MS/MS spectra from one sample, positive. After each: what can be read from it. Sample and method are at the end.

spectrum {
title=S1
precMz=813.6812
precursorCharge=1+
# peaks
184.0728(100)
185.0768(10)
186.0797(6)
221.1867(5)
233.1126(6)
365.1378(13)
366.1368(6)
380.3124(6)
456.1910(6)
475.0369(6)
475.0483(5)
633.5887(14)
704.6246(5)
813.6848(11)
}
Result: sphingomyelin; SM 42:2;O2; C47H93N2O6P; [M+H]+. tR 7.2 min.
Assigned peaks: 813.6848 = C47H94N2O6P+ precursor | 221.1867 = C10H25N2O3+ | 184.0728 = C5H15NO4P+

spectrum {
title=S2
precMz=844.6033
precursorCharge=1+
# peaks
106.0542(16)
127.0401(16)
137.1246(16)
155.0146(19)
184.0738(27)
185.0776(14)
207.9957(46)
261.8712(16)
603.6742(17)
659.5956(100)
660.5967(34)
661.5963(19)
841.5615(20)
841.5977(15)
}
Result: [M+H]+ of PS 40:2, C46H86NO10P (rule-based lipid annotation). tR 13.3 min.
Assigned peaks: 661.5963 = C39H81O7+ (C7H6NO3P lost) | 659.5956 = C43H79O4+ (C3H8NO6P lost)

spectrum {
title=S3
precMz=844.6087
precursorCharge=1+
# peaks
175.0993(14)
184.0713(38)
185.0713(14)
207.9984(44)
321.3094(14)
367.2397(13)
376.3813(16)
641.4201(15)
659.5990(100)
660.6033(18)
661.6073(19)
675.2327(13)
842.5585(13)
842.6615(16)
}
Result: Lipid: PS 40:2 (C46H86NO10P, [M+H]+). tR 9.1 min.
Assigned peaks: 659.5990 = C43H79O4+ (C3H8NO6P lost) | 641.4201 = C35H62O8P+ | 175.0993 = C11H13NO+•

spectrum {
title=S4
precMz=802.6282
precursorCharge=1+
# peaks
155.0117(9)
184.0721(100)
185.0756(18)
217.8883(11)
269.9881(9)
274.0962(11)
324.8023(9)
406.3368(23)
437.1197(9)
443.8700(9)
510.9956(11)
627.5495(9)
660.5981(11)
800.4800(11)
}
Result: [M+H]+ of PC 37:1, C45H88NO8P (rule-based lipid annotation). Only the total of carbons and double bonds is known. tR 9.1 min.
Assigned peaks: 627.5495 = C38H76O4P+ (C7H13NO4 lost) | 274.0962 = C12H19O5P+• | 184.0721 = C9H12O4+•

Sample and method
Source: Mus musculus
Instrument: maXis
Preparation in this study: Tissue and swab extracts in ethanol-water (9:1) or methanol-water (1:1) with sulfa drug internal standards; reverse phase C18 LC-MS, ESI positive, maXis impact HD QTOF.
Sex: female
Genotype: specific pathogen free
Health: healthy
Method: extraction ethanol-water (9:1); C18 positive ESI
Extract: ethanol-water (9:1)
Data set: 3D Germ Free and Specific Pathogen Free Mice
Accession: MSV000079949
